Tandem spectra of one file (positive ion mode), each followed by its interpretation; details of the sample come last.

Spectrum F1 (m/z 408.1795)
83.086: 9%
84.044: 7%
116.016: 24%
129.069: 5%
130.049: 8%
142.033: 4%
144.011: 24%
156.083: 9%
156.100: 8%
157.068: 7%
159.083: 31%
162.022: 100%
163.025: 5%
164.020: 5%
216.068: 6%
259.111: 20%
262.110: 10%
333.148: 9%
Likely formula C16H29N3O7S ([M+H]+, ion C16H30N3O7S+). Retention 174 s.
Candidates for C16H29N3O7S [M+H]+, with the chance of each: CCCC(CCO)SCC(NC(=O)CCC(N)C(=O)O)C(=O)NCC(=O)O: 0.30; something else: 0.70
Fragment ions: 83.086 = C6H11+; 84.044 = C4H6NO+; 116.016 = C4H6NOS+; 129.069 = C10H9+; 130.049 = C5H8NO3+; 142.033 = C6H8NOS+; 144.011 = C5H6NO2S+; 156.083 = C8H14NS+; 157.068 = C8H13OS+; 159.083 = C8H15OS+; 162.022 = C5H8NO3S+; 216.068 = C9H14NO3S+; 259.111 = C11H19N2O3S+; 262.110 = C11H20NO4S+; 333.148 = C14H25N2O5S+

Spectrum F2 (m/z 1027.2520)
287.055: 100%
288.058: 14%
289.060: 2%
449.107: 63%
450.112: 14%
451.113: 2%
No annotation. Retention 184 s.

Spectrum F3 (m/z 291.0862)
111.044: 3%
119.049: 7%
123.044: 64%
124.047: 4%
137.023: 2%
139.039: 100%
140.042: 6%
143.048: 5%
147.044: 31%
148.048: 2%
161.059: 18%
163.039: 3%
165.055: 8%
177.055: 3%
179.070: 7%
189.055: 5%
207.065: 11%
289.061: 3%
Putatively epicatechin (C15H14O6, [M+H]+): Oc1cc(O)c2c(c1)OC(c1ccc(O)c(O)c1)C(O)C2 Could also be 3`,4,4`,5,7-Pentahydroxyflavan (Oc1cc(O)c2c(c1)OC(c1ccc(O)c(O)c1)CC2O). Retention 187 s.
Fragment ions: 111.044 = C6H7O2+; 119.049 = C8H7O+; 137.023 = C7H5O3+; 139.039 = C7H7O3+; 143.048 = C10H7O+; 147.044 = C9H7O2+; 161.059 = C10H9O2+; 163.039 = C9H7O3+; 165.055 = C9H9O3+; 179.070 = C10H11O3+; 189.055 = C11H9O3+; 207.065 = C11H11O4+

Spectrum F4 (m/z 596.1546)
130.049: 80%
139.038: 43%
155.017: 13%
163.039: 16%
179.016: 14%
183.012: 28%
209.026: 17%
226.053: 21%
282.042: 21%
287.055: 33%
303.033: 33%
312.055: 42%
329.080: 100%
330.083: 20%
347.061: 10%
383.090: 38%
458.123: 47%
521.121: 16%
Likely formula C25H29N3O12S ([M+H]+, ion C25H30N3O12S+). Retention 189 s.
Candidates for C25H29N3O12S [M+H]+, with the chance of each: NC(CCC(=O)NC(CSc1cc(C2Oc3cc(O)cc(O)c3CC2O)cc(O)c1O)C(=O)NCC(=O)O)C(=O)O (in silico): 0.08; NC(CCC(=O)NC(CSc1c(C2Oc3cc(O)cc(O)c3CC2O)ccc(O)c1O)C(=O)NCC(=O)O)C(=O)O (in silico): 0.07; something else: 0.85
Fragment ions: 130.049 = C5H8NO3+; 139.038 = C7H7O3+; 155.017 = C7H7O2S+; 163.039 = C9H7O3+; 179.016 = C9H7O2S+; 209.026 = C10H9O3S+; 226.053 = C10H12NO3S+; 287.055 = C15H11O6+; 329.080 = C13H17N2O6S+; 347.061 = C13H15O11+; 458.123 = C18H24N3O9S+; 521.121 = C23H25N2O10S+

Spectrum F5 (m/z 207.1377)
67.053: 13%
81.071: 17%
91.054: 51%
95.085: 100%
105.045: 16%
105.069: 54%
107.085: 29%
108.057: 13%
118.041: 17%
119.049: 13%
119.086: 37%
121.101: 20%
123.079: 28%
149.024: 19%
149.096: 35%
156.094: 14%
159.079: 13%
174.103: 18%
The ion is C13H19O2+. Retention 193 s.
Fragment ions: 67.053 = C5H7+; 91.054 = C7H7+; 95.085 = C7H11+; 105.069 = C8H9+; 107.085 = C8H11+; 108.057 = C7H8O+•; 118.041 = C8H6O+•; 119.049 = C8H7O+; 119.086 = C9H11+; 121.101 = C9H13+; 149.096 = C10H13O+; 174.103 = C12H14O+•

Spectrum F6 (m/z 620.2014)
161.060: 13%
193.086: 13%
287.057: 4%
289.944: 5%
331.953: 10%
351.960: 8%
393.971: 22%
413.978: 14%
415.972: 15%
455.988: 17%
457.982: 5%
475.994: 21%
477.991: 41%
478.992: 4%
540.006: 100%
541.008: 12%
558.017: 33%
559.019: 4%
No confident match or formula. Retention 194 s.

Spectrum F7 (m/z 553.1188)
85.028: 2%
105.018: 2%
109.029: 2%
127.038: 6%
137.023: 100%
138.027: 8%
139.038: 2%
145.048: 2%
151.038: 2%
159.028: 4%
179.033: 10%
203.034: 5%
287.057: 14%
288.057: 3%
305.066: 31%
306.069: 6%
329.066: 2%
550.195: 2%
Likely formula C24H24O15 ([M+H]+, ion C24H25O15+). Retention 197 s.
Candidates for C24H24O15 [M+H]+, with the chance of each: O=C(O)CC(=O)OCC1OC(OC2=C(c3cc(O)c(O)c(O)c3)OC3C=C(O)C=C(O)C3=C2)C(O)C(O)C1O: 0.11; O=C(CC(=O)OC1OC(CO)C(O)C(O)C1O)OC1=C(c2ccc(O)c(O)c2)OC2C=C(O)C=C(O)C2C1=O: 0.03; something else: 0.86
Fragment ions: 127.038 = C6H7O3+; 137.023 = C7H5O3+; 179.033 = C9H7O4+; 203.034 = C11H7O4+; 305.066 = C15H13O7+

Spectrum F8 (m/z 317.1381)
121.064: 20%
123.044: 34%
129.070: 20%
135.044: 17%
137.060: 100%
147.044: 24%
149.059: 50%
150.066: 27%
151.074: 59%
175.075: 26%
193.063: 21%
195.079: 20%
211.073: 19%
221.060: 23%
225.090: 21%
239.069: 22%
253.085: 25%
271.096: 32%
Likely formula C18H20O5 ([M+H]+, ion C18H21O5+). Retention 200 s.
Fragment ions: 121.064 = C8H9O+; 129.070 = C10H9+; 135.044 = C8H7O2+; 137.060 = C8H9O2+; 147.044 = C9H7O2+; 149.059 = C9H9O2+; 151.074 = C9H11O2+; 175.075 = C11H11O2+; 221.060 = C15H9O2+; 225.090 = C15H13O2+; 239.069 = C15H11O3+; 253.085 = C16H13O3+; 271.096 = C16H15O4+

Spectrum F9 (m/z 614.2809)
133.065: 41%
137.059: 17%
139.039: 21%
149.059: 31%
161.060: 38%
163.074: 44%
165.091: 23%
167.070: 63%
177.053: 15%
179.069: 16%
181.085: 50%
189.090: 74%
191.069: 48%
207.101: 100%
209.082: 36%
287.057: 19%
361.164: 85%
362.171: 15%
Likely formula C29H40O13 ([M+NH4]+, ion C29H44NO13+). Retention 202 s.
Fragment ions: 133.065 = C9H9O+; 137.059 = C8H9O2+; 139.039 = C7H7O3+; 149.059 = C9H9O2+; 161.060 = C10H9O2+; 163.074 = C10H11O2+; 165.091 = C10H13O2+; 167.070 = C9H11O3+; 179.069 = C10H11O3+; 181.085 = C10H13O3+; 189.090 = C12H13O2+; 191.069 = C11H11O3+; 207.101 = C12H15O3+; 361.164 = C20H25O6+; 362.171 = C20H26O6+•

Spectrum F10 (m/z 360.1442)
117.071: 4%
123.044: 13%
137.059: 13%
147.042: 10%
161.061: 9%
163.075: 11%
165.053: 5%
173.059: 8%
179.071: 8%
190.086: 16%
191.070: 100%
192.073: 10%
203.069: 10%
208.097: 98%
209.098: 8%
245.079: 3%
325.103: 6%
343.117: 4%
Likely formula C19H21NO6 ([M+H]+, ion C19H22NO6+). Retention 203 s.
Candidates for C19H21NO6 [M+H]+, with the chance of each: Oc1ccc(C2Oc3cc(O)c(C4CCCN4)c(O)c3CC2O)cc1O (in silico): 0.12; Oc1ccc(C2Oc3c(c(O)cc(O)c3C3CCCN3)CC2O)cc1O (in silico): 0.03; something else: 0.85
Fragment ions: 137.059 = C8H9O2+; 163.075 = C10H11O2+; 173.059 = C11H9O2+; 179.071 = C10H11O3+; 190.086 = C11H12NO2+; 191.070 = C11H11O3+; 203.069 = C12H11O3+; 208.097 = C11H14NO3+

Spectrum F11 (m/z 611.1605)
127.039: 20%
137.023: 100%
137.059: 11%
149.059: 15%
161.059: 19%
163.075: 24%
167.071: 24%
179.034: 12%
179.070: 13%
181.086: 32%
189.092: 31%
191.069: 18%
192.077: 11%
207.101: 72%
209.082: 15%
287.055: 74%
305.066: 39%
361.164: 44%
The ion is C27H31O16+. Retention 207 s.
Fragment ions: 127.039 = C6H7O3+; 137.023 = C7H5O3+; 137.059 = C8H9O2+; 149.059 = C9H9O2+; 161.059 = C10H9O2+; 163.075 = C10H11O2+; 167.071 = C9H11O3+; 179.034 = C9H7O4+; 179.070 = C10H11O3+; 181.086 = C10H13O3+; 191.069 = C11H11O3+; 192.077 = C11H12O3+•; 207.101 = C12H15O3+; 287.055 = C15H11O6+; 305.066 = C15H13O7+; 361.164 = C20H25O6+

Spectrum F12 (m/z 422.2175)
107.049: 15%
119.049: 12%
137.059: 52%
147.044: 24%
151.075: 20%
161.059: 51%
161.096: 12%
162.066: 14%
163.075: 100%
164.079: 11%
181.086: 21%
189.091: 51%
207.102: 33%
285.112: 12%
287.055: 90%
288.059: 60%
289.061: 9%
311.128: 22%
Likely formula C22H28O7 ([M+NH4]+, ion C22H32NO7+). Retention 208 s.
Fragment ions: 107.049 = C7H7O+; 119.049 = C8H7O+; 137.059 = C8H9O2+; 147.044 = C9H7O2+; 151.075 = C9H11O2+; 161.059 = C10H9O2+; 161.096 = C11H13O+; 163.075 = C10H11O2+; 181.086 = C10H13O3+; 189.091 = C12H13O2+; 207.102 = C12H15O3+; 311.128 = C19H19O4+

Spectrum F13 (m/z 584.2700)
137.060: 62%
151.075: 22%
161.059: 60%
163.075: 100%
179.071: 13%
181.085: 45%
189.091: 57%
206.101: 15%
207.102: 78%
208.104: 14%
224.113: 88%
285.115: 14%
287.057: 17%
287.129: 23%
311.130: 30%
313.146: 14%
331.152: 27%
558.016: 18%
The ion is C28H42NO12+. Retention 212 s.
Fragment ions: 137.060 = C8H9O2+; 151.075 = C9H11O2+; 161.059 = C10H9O2+; 163.075 = C10H11O2+; 181.085 = C10H13O3+; 189.091 = C12H13O2+; 207.102 = C12H15O3+; 224.113 = C8H18NO6+; 285.115 = C20H15NO+•; 287.129 = C20H17NO+•; 311.130 = C22H17NO+•; 313.146 = C22H19NO+•; 331.152 = C19H23O5+

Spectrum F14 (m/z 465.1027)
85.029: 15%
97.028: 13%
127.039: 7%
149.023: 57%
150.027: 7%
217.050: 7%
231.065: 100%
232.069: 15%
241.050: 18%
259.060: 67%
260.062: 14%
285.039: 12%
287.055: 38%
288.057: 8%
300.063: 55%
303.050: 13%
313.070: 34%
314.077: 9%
The ion is C21H21O12+. Retention 218 s.
Fragment ions: 85.029 = C4H5O2+; 97.028 = C5H5O2+; 127.039 = C6H7O3+; 149.023 = C8H5O3+; 217.050 = C12H9O4+; 231.065 = C13H11O4+; 241.050 = C14H9O4+; 259.060 = C14H11O5+; 285.039 = C15H9O6+; 287.055 = C15H11O6+; 300.063 = C16H12O6+•; 303.050 = C15H11O7+; 313.070 = C17H13O6+

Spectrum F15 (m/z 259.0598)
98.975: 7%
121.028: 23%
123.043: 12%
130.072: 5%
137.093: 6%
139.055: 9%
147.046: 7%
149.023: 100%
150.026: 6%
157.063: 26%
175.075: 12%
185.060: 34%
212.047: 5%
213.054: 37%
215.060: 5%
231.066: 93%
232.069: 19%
The ion is C14H11O5+. Retention 218 s.
Fragment ions: 121.028 = C7H5O2+; 139.055 = C11H7+; 149.023 = C8H5O3+; 157.063 = C11H9O+; 175.075 = C11H11O2+; 185.060 = C12H9O2+; 213.054 = C13H9O3+

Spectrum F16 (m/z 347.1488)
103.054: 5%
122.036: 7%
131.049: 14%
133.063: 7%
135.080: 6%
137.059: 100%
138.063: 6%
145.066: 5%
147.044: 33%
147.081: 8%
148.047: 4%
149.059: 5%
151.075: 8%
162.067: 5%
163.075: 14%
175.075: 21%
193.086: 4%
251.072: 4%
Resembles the [M+H-H2O]+ spectrum of Secoisolariciresinol (COc1cc(CC(CO)C(CO)Cc2ccc(O)c(OC)c2)ccc1O, m/z 345.1697); the precursor differs by +O -CH2. That gives C19H23O6+. The link is tentative. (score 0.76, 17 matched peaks). Retention 220 s.
Fragment ions: 103.054 = C8H7+; 131.049 = C9H7O+; 135.080 = C9H11O+; 137.059 = C8H9O2+; 147.044 = C9H7O2+; 147.081 = C10H11O+; 149.059 = C9H9O2+; 151.075 = C9H11O2+; 163.075 = C10H11O2+; 175.075 = C11H11O2+

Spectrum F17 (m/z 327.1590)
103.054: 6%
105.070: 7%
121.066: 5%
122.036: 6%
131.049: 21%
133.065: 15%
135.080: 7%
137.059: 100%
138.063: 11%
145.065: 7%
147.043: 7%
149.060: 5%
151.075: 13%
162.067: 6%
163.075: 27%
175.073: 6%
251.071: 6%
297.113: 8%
The ion is C20H23O4+. Retention 221 s.
Candidates, with the chance of each: Secoisolariciresinol, COc1cc(CC(CO)C(CO)Cc2ccc(O)c(OC)c2)ccc1O as [M+H-2H2O]+: 0.30; COc1ccc2c(c1)CC(C1COc3ccc(OC)cc3C1)CO2 as [M+H]+: 0.03; something else: 0.67
Fragment ions: 103.054 = C8H7+; 105.070 = C8H9+; 131.049 = C9H7O+; 133.065 = C9H9O+; 135.080 = C9H11O+; 137.059 = C8H9O2+; 145.065 = C10H9O+; 147.043 = C9H7O2+; 149.060 = C9H9O2+; 151.075 = C9H11O2+; 163.075 = C10H11O2+

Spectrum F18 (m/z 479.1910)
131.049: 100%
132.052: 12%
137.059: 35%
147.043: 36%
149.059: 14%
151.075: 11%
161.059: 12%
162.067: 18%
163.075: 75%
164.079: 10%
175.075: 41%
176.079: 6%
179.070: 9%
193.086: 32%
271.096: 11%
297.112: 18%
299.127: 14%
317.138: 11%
The ion is C24H31O10+. Retention 221 s.
Fragment ions: 131.049 = C9H7O+; 137.059 = C8H9O2+; 147.043 = C9H7O2+; 149.059 = C9H9O2+; 151.075 = C9H11O2+; 161.059 = C10H9O2+; 162.067 = C10H10O2+•; 163.075 = C10H11O2+; 175.075 = C11H11O2+; 179.070 = C10H11O3+; 193.086 = C11H13O3+; 271.096 = C16H15O4+; 297.112 = C18H17O4+; 299.127 = C18H19O4+; 317.138 = C18H21O5+

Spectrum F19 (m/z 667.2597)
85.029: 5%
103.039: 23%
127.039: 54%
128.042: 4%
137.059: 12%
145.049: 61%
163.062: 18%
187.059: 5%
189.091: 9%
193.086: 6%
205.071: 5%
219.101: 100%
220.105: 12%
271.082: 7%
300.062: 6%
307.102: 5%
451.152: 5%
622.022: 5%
Likely formula C32H42O15 ([M+H]+, ion C32H43O15+). Retention 223 s.
Candidates for C32H42O15 [M+H]+, with the chance of each: COc1cc(C2c3cc(O)c(OC)cc3CC(CO)C2COC2OC(COC(=O)CC(C)(O)CC(=O)O)C(O)C(O)C2O)ccc1O (in silico): 0.14; COc1cc(C2OCC(Cc3ccc(OC4OC(COC(=O)CC(C)(O)CC(=O)O)C(O)C(O)C4O)c(OC)c3)C2CO)ccc1O (in silico): 0.04; something else: 0.82
Fragment ions: 85.029 = C4H5O2+; 103.039 = C4H7O3+; 127.039 = C6H7O3+; 137.059 = C8H9O2+; 145.049 = C6H9O4+; 187.059 = C8H11O5+; 189.091 = C12H13O2+; 193.086 = C11H13O3+; 205.071 = C8H13O6+; 219.101 = C13H15O3+; 271.082 = C12H15O7+; 307.102 = C12H19O9+

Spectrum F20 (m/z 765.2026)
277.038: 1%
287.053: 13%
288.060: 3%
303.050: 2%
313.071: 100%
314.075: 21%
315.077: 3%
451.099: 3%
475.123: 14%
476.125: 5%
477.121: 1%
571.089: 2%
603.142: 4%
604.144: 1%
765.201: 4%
No annotation. Retention 226 s.

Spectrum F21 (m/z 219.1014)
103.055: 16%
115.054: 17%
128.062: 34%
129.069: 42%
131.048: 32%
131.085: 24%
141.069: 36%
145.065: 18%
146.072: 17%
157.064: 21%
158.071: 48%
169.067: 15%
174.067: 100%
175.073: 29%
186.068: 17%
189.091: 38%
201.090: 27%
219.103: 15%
The ion is C13H15O3+. Retention 226 s.
Fragment ions: 115.054 = C9H7+; 128.062 = C10H8+•; 129.069 = C10H9+; 131.048 = C9H7O+; 131.085 = C10H11+; 141.069 = C11H9+; 145.065 = C10H9O+; 146.072 = C10H10O+•; 157.064 = C11H9O+; 158.071 = C11H10O+•; 174.067 = C11H10O2+•; 186.068 = C12H10O2+•; 189.091 = C12H13O2+; 201.090 = C13H13O2+; 219.103 = C13H15O3+ precursor

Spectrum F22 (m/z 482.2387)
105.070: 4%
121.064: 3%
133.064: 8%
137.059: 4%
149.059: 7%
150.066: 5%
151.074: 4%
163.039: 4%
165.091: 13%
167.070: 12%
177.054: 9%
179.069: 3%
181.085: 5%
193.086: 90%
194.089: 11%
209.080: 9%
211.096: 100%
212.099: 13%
Likely formula C24H32O9 ([M+NH4]+, ion C24H36NO9+). Retention 227 s.
Fragment ions: 105.070 = C8H9+; 133.064 = C9H9O+; 149.059 = C9H9O2+; 151.074 = C9H11O2+; 165.091 = C10H13O2+; 167.070 = C9H11O3+; 177.054 = C10H9O3+; 181.085 = C10H13O3+; 193.086 = C11H13O3+; 209.080 = C11H13O4+; 211.096 = C11H15O4+

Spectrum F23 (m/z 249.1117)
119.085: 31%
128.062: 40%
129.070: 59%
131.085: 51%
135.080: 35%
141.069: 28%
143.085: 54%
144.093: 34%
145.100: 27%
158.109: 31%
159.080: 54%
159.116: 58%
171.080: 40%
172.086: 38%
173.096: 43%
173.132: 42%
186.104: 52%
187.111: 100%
Likely formula C14H16O4 ([M+H]+, ion C14H17O4+). Retention 230 s.
Fragment ions: 119.085 = C9H11+; 128.062 = C10H8+•; 129.070 = C10H9+; 131.085 = C10H11+; 135.080 = C9H11O+; 141.069 = C11H9+; 143.085 = C11H11+; 144.093 = C11H12+•; 145.100 = C11H13+; 158.109 = C12H14+•; 159.080 = C11H11O+; 159.116 = C12H15+; 171.080 = C12H11O+; 173.096 = C12H13O+; 186.104 = C13H14O+•; 187.111 = C13H15O+

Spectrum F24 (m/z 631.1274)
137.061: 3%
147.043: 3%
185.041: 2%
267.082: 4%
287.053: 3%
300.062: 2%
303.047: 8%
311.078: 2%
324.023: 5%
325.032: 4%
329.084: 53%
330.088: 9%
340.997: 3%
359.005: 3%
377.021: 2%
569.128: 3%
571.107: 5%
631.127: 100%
Likely formula C27H28O16 ([M+Na]+, ion C27H28NaO16+). Retention 237 s.
Fragment ions: 147.043 = C9H7O2+; 185.041 = C6H10NaO5+; 287.053 = C13H12NaO6+; 303.047 = C13H12NaO7+; 325.032 = C15H10NaO7+; 329.084 = C12H18NaO9+; 340.997 = C9H9O14+; 359.005 = C7H12NaO15+; 631.127 = C27H28NaO16+ precursor

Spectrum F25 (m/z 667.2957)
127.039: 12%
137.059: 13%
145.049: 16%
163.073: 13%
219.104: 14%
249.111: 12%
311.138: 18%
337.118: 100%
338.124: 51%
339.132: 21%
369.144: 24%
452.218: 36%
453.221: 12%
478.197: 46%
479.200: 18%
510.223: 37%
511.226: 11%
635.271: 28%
Likely formula C34H42N4O10 ([M+H]+, ion C34H43N4O10+). Likely class: Tetrapyrroles and derivatives. Retention 240 s.
Candidates for C34H42N4O10 [M+H]+, with the chance of each: COC(=O)C1C(=O)c2c([nH]c(CC3NC(=O)C(C)=C3CCO)c2C)C1c1[nH]c(CC2NC(=O)C(C(O)CO)=C2C)c(C)c1CCC(=O)O (in silico): 0.16; something else: 0.84
Fragment ions: 127.039 = C6H7O3+; 137.059 = C8H9O2+; 145.049 = C6H9O4+; 163.073 = C8H9N3O+•; 219.104 = C16H13N+•; 249.111 = C14H17O4+; 311.138 = C18H19N2O3+; 337.118 = C19H17N2O4+; 338.124 = C19H18N2O4+•; 339.132 = C16H21NO7+•; 369.144 = C20H21N2O5+; 452.218 = C25H30N3O5+; 478.197 = C26H28N3O6+; 510.223 = C27H32N3O7+; 635.271 = C33H39N4O9+

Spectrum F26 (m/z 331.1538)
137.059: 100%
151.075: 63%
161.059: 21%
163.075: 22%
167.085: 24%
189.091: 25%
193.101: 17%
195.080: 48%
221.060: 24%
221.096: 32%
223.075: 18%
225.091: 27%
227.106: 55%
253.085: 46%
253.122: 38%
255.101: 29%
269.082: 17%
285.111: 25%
The ion is C19H23O5+. Retention 242 s.
Fragment ions: 137.059 = C8H9O2+; 151.075 = C9H11O2+; 161.059 = C10H9O2+; 163.075 = C10H11O2+; 167.085 = C13H11+; 189.091 = C12H13O2+; 193.101 = C15H13+; 195.080 = C14H11O+; 221.096 = C16H13O+; 225.091 = C15H13O2+; 227.106 = C15H15O2+; 253.085 = C16H13O3+; 253.122 = C17H17O2+; 255.101 = C16H15O3+; 285.111 = C17H17O4+

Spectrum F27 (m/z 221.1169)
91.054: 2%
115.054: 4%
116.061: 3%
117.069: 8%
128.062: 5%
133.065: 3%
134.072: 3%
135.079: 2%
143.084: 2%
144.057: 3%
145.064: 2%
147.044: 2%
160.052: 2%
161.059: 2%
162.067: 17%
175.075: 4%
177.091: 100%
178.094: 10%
The ion is C13H17O3+. Retention 242 s.
Candidates, with the chance of each: COc1cc(CCC=O)cc2c1OC(C)C2 as [M+H]+: 0.17; 2-methoxy-6-(oxiran-2-ylmethyl)-4-prop-2-enylphenol, C=CCc1cc(CC2CO2)c(O)c(OC)c1 as [M+H]+: 0.06; 3-(2-hydroxy-3-methoxy-5-prop-2-enylphenyl)propane-1,2-diol, C=CCc1cc(CC(O)CO)c(O)c(OC)c1 as [M+H-H2O]+: 0.05; something else: 0.72
Fragment ions: 117.069 = C9H9+; 162.067 = C10H10O2+•; 175.075 = C11H11O2+; 177.091 = C11H13O2+

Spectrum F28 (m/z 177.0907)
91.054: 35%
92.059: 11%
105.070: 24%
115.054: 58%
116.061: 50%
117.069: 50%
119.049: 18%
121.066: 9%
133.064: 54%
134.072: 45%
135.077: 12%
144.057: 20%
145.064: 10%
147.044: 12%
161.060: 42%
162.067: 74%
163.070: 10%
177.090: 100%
The ion is C11H13O2+. Possibly an in-source product of F27. Retention 243 s.
Fragment ions: 91.054 = C7H7+; 105.070 = C8H9+; 115.054 = C9H7+; 116.061 = C9H8+•; 117.069 = C9H9+; 119.049 = C8H7O+; 133.064 = C9H9O+; 134.072 = C9H10O+•; 144.057 = C10H8O+•; 145.064 = C10H9O+; 147.044 = C9H7O2+; 161.060 = C10H9O2+; 162.067 = C10H10O2+•; 177.090 = C11H13O2+ precursor

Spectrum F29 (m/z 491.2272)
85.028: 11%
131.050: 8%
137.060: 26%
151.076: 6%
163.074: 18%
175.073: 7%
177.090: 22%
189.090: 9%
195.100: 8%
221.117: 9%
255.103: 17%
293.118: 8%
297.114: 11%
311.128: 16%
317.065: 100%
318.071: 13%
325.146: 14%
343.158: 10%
The ion is C26H35O9+. This ion alone may not settle the call. Retention 245 s.
Fragment ions: 85.028 = C4H5O2+; 131.050 = C9H7O+; 137.060 = C8H9O2+; 151.076 = C9H11O2+; 163.074 = C10H11O2+; 177.090 = C11H13O2+; 189.090 = C12H13O2+; 195.100 = C11H15O3+; 221.117 = C13H17O3+; 311.128 = C19H19O4+; 317.065 = C16H13O7+

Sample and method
Organism listed for the study: Homo sapiens
MS platform: maXis
Study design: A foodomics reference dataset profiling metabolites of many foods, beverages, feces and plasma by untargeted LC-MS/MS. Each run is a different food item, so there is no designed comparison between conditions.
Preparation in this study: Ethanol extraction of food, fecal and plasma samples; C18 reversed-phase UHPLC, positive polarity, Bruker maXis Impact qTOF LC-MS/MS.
Material: blackberries
Extract: ethanol
Method: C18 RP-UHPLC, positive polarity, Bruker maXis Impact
Data set: CIAO C18-LC-MS/MS Positive Polarity
